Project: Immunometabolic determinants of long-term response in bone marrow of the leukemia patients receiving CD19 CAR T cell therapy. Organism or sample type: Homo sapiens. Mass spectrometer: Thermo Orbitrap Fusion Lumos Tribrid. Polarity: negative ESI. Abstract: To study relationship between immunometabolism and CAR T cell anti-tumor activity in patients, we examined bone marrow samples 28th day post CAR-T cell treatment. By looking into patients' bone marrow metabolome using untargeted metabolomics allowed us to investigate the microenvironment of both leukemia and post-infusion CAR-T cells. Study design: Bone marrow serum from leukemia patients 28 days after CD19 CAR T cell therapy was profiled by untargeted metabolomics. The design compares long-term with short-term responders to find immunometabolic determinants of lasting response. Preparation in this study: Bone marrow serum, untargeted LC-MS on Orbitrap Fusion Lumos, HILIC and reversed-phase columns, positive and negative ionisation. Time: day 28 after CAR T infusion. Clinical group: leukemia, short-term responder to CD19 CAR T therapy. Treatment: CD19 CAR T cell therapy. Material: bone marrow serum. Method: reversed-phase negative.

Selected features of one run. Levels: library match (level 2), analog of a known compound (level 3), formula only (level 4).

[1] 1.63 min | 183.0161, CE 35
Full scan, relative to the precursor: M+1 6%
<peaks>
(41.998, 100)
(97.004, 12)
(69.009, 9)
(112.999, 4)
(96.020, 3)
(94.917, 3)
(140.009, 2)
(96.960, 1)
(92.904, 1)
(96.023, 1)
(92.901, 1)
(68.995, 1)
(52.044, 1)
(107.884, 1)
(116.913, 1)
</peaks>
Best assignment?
Main product ions: 97.004 C3HN2O2-, 69.009 C2HN2O-, 41.998 CNO-. C5H3N4O4-; most likely C5H4N4O4 as [M-H]-. No structure assigned.
Ranked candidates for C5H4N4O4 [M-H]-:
- 0.24 1,3,6,8-Tetraazaspiro[4.4]nonane-2,4,7,9-tetrone, O=C1NC(=O)C2(N1)NC(=O)NC2=O
- 0.18 5-Hydroxyisourate, O=C1N=C(O)C2(O)NC(O)=NC2=N1
- 0.08 O=C1NC(=O)C23NC(=O)NC2(N1)O3
- 0.03 4-hydroxy-3,9-dihydropurine-2,6,8-trione, O=C1N=C2C(=O)NC(=O)NC2(O)N1
- 0.47 something else

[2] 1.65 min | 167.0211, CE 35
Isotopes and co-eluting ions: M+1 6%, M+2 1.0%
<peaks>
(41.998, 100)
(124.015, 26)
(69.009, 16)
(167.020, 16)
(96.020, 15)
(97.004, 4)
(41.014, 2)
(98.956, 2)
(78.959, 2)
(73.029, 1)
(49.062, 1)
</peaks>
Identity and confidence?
Main product ions: 124.015 C4H2N3O2-, 69.009 C2HN2O-, 41.998 CNO-. Putatively Uric acid (C5H4N4O3, [M-H]-): Oc1nc(O)c2nc(O)[nH]c2n1

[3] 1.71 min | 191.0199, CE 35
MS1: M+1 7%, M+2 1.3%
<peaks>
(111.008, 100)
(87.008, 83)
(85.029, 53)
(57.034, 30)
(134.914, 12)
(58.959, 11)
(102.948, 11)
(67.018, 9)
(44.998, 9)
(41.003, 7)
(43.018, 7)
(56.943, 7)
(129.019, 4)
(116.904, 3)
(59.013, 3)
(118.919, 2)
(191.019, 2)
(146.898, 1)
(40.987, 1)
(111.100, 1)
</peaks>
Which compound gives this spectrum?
Peaks explained: 111.008 C5H3O3-, 87.008 C3H3O3-. [M-H]- of Citric acid (C6H8O7); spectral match. O=C(O)CC(O)(CC(=O)O)C(=O)O

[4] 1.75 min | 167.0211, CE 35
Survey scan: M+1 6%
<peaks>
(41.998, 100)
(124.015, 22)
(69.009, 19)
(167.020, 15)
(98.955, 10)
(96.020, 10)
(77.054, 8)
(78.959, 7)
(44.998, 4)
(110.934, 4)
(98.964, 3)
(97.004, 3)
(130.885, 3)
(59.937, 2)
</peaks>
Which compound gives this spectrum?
Assigned ions: 124.015 C4H2N3O2-, 97.004 C3HN2O2-, 96.020 C3H2N3O-, 69.009 C2HN2O-, 41.998 CNO-. [M-H]-, C5H4N4O3, Oc1nc(O)c2nc(O)[nH]c2n1, Uric acid [level 2]

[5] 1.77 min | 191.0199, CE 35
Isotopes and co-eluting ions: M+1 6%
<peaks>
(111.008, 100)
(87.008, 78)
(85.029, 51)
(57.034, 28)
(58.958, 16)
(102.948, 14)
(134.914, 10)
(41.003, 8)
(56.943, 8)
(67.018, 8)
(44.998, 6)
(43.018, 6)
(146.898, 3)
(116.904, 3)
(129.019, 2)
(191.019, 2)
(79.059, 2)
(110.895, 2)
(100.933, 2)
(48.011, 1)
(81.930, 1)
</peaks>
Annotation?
Main product ions: 111.008 C5H3O3-, 87.008 C3H3O3-. Citric acid, C6H8O7, [M-H]-, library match (level 2). SMILES C(=O)(O)C(O)(CC(=O)O)CC(=O)O A positional isomer or stereoisomer could give the same spectrum.

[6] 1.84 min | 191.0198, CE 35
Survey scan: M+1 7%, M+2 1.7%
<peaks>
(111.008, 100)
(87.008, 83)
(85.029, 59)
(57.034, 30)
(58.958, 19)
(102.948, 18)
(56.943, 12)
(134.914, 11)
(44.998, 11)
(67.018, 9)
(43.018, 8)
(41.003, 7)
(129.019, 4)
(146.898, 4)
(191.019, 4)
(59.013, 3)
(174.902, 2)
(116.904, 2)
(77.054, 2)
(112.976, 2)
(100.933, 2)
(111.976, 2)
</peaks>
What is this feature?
Assigned ions: 111.008 C5H3O3-, 87.008 C3H3O3-, 85.029 C4H5O2-. Putatively Citric acid (C6H8O7, [M-H]-): O=C(O)CC(O)(CC(=O)O)C(=O)O

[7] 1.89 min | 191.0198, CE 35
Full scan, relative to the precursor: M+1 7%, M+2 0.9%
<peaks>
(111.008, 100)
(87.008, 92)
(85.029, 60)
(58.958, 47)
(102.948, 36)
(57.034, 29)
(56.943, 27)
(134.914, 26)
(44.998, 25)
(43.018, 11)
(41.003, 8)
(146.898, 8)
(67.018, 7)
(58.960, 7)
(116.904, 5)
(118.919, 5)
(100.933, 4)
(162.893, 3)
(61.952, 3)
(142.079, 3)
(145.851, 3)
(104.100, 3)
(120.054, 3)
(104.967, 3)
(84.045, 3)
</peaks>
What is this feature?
Fragment formulas: 111.008 C5H3O3-, 87.008 C3H3O3-, 85.029 C4H5O2-, 57.034 C3H5O-, 44.998 CHO2-, 43.018 C2H3O-. C6H8O7, seen as [M-H]-; assigned to Citric acid, O=C(O)CC(O)(CC(=O)O)C(=O)O.
Ranked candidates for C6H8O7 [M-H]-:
- 0.92 Citric acid, O=C(O)CC(O)(CC(=O)O)C(=O)O
- 0.08 something else

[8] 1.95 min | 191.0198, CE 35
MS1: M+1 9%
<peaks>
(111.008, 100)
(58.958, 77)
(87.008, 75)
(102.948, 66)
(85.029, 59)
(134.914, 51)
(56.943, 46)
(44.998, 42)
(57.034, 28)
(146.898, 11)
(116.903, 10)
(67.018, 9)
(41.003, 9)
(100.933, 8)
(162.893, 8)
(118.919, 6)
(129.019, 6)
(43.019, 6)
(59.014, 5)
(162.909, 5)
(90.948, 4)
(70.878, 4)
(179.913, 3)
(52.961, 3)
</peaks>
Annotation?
Main product ions: 111.008 C5H3O3-, 87.008 C3H3O3-, 85.029 C4H5O2-, 67.018 C4H3O-, 57.034 C3H5O-, 44.998 CHO2-. C6H8O7, seen as [M-H]-; assigned to Citric acid, O=C(O)CC(O)(CC(=O)O)C(=O)O.
Ranked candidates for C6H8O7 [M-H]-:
- 0.91 Citric acid, O=C(O)CC(O)(CC(=O)O)C(=O)O
- 0.09 something else

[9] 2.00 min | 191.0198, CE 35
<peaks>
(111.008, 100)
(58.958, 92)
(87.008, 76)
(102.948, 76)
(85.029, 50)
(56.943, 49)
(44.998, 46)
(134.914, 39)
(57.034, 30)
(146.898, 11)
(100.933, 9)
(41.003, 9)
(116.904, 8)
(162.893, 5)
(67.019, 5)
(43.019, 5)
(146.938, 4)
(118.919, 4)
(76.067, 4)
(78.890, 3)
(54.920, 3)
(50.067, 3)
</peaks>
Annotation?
Fragment formulas: 111.008 C5H3O3-, 87.008 C3H3O3-, 85.029 C4H5O2-, 44.998 CHO2-. C6H8O7, seen as [M-H]-; assigned to Citric acid, O=C(O)CC(O)(CC(=O)O)C(=O)O.
Ranked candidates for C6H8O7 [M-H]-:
- 0.92 Citric acid, O=C(O)CC(O)(CC(=O)O)C(=O)O
- 0.08 something else

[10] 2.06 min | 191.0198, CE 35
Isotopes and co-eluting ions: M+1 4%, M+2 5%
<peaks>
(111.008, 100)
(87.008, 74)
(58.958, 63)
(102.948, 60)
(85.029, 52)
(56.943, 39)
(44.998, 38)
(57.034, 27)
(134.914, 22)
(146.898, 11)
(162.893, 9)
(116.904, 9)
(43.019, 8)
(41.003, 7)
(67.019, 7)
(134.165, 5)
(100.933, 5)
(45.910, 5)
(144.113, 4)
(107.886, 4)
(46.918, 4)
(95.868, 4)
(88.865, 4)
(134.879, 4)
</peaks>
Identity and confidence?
Assigned ions: 111.008 C5H3O3-, 87.008 C3H3O3-. C6H8O7, seen as [M-H]-; assigned to Citric acid, O=C(O)CC(O)(CC(=O)O)C(=O)O.
Ranked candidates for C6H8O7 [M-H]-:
- 0.92 Citric acid, O=C(O)CC(O)(CC(=O)O)C(=O)O
- 0.08 something else

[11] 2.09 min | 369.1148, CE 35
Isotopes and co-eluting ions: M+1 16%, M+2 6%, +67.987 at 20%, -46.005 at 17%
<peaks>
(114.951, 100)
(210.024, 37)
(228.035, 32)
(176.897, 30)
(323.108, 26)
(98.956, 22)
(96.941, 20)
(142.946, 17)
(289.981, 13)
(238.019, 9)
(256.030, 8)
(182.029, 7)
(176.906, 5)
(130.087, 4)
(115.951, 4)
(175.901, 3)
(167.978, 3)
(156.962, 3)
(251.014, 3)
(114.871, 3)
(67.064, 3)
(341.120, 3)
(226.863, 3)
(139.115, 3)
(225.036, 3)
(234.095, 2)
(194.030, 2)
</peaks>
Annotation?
Unassigned.

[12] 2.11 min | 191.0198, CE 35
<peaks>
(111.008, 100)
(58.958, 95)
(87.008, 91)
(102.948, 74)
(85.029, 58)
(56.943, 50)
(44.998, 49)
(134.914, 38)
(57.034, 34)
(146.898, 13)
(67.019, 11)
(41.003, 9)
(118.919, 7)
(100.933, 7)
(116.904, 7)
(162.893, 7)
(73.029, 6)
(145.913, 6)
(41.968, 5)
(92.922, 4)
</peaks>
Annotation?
Main product ions: 111.008 C5H3O3-, 87.008 C3H3O3-, 85.029 C4H5O2-. C6H8O7, seen as [M-H]-; assigned to Citric acid, O=C(O)CC(O)(CC(=O)O)C(=O)O.
Ranked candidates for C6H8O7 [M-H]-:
- 0.92 Citric acid, O=C(O)CC(O)(CC(=O)O)C(=O)O
- 0.08 something else

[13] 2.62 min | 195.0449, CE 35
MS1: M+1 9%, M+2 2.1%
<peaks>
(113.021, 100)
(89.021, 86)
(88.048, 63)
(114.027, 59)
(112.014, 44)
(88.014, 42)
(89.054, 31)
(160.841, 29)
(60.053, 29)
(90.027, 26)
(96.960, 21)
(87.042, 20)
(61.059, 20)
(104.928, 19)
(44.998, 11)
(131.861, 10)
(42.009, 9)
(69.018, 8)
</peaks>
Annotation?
Unknown.

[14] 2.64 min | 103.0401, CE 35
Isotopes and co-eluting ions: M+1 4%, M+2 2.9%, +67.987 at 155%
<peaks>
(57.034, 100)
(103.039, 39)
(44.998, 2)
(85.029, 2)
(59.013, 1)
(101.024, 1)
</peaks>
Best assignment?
Ion formula C4H7O3-; adduct and structure open.

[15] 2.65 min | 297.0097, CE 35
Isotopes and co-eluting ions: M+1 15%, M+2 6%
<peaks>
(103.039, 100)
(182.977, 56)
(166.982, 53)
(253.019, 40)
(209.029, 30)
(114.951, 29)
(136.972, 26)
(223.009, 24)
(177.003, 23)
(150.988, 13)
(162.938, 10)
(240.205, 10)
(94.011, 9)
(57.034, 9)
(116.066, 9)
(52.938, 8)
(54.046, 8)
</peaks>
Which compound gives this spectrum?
Assigned ions: 253.019 C7H9O10-, 209.029 C6H9O8-, 182.977 C3H3O9-, 166.982 C3H3O8-, 136.972 C2HO7-, 103.039 C4H7O3-. C8H9O12- fits the precursor and fragments; [M-H]- of C8H10O12. Structure not assigned.

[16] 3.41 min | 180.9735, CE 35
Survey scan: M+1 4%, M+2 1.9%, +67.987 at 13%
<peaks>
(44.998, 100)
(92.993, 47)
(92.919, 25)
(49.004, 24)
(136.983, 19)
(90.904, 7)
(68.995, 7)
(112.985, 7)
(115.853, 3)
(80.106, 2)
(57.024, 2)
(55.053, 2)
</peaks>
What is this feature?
Unassigned.

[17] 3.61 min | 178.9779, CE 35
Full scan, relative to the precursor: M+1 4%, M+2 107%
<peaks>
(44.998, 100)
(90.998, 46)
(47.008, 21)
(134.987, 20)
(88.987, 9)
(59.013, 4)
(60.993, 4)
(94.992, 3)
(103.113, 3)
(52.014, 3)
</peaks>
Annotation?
No annotation.

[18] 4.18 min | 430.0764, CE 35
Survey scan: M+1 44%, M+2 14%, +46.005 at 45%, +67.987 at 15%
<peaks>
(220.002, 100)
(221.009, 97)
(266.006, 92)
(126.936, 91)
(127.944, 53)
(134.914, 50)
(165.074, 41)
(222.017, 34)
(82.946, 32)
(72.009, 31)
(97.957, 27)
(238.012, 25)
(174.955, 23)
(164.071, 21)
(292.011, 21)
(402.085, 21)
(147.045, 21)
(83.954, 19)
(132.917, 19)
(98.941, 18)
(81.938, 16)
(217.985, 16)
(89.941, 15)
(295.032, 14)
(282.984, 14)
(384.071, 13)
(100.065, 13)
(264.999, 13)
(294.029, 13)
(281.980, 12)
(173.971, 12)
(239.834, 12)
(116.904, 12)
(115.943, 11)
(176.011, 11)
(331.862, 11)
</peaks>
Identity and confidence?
No annotation.
